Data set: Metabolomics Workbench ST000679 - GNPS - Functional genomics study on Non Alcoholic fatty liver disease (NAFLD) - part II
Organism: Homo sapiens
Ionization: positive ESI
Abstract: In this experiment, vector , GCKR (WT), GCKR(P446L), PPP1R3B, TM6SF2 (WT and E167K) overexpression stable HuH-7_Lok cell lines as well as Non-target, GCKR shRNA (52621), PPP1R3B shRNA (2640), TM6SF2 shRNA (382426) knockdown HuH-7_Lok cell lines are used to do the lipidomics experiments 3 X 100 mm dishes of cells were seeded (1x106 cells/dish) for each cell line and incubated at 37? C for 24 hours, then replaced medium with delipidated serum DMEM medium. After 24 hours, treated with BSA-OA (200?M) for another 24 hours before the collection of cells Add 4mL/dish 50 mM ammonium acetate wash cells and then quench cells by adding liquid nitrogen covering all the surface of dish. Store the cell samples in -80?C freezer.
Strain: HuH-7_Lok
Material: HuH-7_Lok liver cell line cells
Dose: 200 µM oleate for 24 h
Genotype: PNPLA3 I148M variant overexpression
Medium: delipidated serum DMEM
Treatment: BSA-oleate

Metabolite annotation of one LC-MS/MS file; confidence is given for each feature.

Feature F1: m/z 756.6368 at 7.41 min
strong (>30%): 738.624 [C44H84NO7+ loss of H2O] 576.570 [C38H74NO2+] 756.634 [C44H86NO8+ precursor]
medium (5-30%): 236.237 [C16H30N+] 264.268 [C18H34N+] 558.561 [C38H72NO+] 594.580 [C38H76NO3+]
weak (<5%): 615.540 184.075 560.576
What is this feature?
Likely formula C44H85NO8 ([M+H]+, ion C44H86NO8+). Confidence 0.99.

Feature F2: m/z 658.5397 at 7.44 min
strong (>30%): 313.274 [C19H37O3+] 658.542 [C41H72NO5+ precursor]
medium (5-30%): 641.514 [C41H69O5+ loss of NH3] 385.274 [C25H37O3+] 623.501 [C41H67O4+ loss of H2O + NH3] 311.237 [C22H31O+] 293.226 [C22H29+]
weak (<5%): 227.179 257.247 269.226
Identity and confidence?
DG 16:0_22:6, C41H68O5, [M+NH4]+; diacylglycerol by its class-specific fragments.

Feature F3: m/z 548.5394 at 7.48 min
strong (>30%): 548.542 [C36H70NO2+ precursor] 236.237 [C16H30N+]
medium (5-30%): 264.267 [C18H34N+] 530.531 [C36H68NO+ loss of H2O]
weak (<5%): 254.249 [C16H32NO+] 224.238 [C15H30N+] 282.279 [C18H36NO+] 252.265 513.417 312.332
Best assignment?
Composition C36H70NO2+; not identified further. This ion alone may not settle the call. Confidence 0.98.

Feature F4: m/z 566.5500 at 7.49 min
strong (>30%): 548.541 [C36H70NO2+ loss of H2O] 236.238 [C16H30N+]
medium (5-30%): 566.548 [C36H72NO3+ precursor] 264.268 [C18H34N+] 530.531 [C36H68NO+ loss of 2 H2O] 254.249 [C16H32NO+]
weak (<5%): 282.279 224.237 518.530 252.267
Which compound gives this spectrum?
Likely formula C36H71NO3 ([M+H]+, ion C36H72NO3+). Confidence 0.99.

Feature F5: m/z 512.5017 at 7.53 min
strong (>30%): 512.506 [C32H66NO3+ precursor]
medium (5-30%): 256.264 [C16H34NO+] 283.263 [C18H35O2+]
weak (<5%): 274.273 [C16H36NO2+] 311.294 [C20H39O2+] 228.235 327.201 495.235
What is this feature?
Composition C32H66NO3+; not identified further. Confidence 0.99.

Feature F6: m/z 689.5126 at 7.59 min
strong (>30%): 689.512 [C43H70NaO5+ precursor]
weak (<5%): 339.292 [C21H39O3+] 351.232 [C24H31O2+] 685.439 685.415
Identity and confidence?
Ion formula probably C43H70NaO5+.

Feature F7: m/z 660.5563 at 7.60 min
strong (>30%): 339.290 [C21H39O3+] 660.556 [C41H74NO5+ precursor] 643.532 [C41H71O5+ loss of NH3]
medium (5-30%): 361.274 [C23H37O3+] 625.519 [C41H69O4+ loss of H2O + NH3] 287.237 [C20H31O+] 269.226 [C20H29+] 203.179 [C15H23+]
weak (<5%): 265.252 189.163
Best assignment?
Head-group and chain ions give diacylglycerol: DG 18:1_20:4, C41H70O5, [M+NH4]+.

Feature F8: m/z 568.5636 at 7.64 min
strong (>30%): 568.567 [C36H74NO3+ precursor] 550.554 [C36H72NO2+ loss of H2O]
medium (5-30%): 284.295 [C18H38NO+] 532.544 [C36H70NO+ loss of 2 H2O]
weak (<5%): 266.286 [C18H36N+] 256.267 302.306 [C18H40NO2+] 312.328 238.255 274.289
What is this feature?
Lipid Cer 36:0;O2 (C36H73NO3, [M+H]+), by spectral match.

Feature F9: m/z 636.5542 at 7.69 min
strong (>30%): 601.520 [C39H69O4+ loss of H2O + NH3] 339.290 [C21H39O3+] 636.558 [C39H74NO5+ precursor] 337.274 [C21H37O3+]
medium (5-30%): 619.530 [C39H71O5+ loss of NH3] 311.258 [C19H35O3+] 365.305 [C23H41O3+]
weak (<5%): 263.236 245.226 265.253
What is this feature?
diacylglycerol; DG 18:1_18:2; C39H70O5; [M+NH4]+.

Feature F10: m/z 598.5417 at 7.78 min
strong (>30%): 563.503 [C36H67O4+ loss of H2O + NH3]
medium (5-30%): 598.537 [C36H72NO5+ precursor] 313.276 299.258 [C18H35O3+] 325.272 [C20H37O3+] 339.292 327.293
weak (<5%): 581.511 [C36H69O5+ loss of NH3] 311.256 285.246
Annotation?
Likely formula C36H68O5 ([M+NH4]+, ion C36H72NO5+). Confidence 1.00.

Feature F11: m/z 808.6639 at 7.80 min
strong (>30%): 808.658 [C48H90NO8+ precursor]
medium (5-30%): 628.605 [C42H78NO2+] 749.504 625.517 264.266
weak (<5%): 184.074 630.620 [C42H80NO2+] 603.534 [C39H71O4+] 773.631 [C48H85O7+ loss of H2O + NH3] 646.633 [C46H80N+]
Annotation?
Lipid: HexCer 18:1;O2/24:2 (C48H89NO8, [M+H]+).

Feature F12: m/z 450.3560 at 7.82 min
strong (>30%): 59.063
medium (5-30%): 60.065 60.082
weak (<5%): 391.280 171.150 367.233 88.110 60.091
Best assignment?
No confident match or formula.
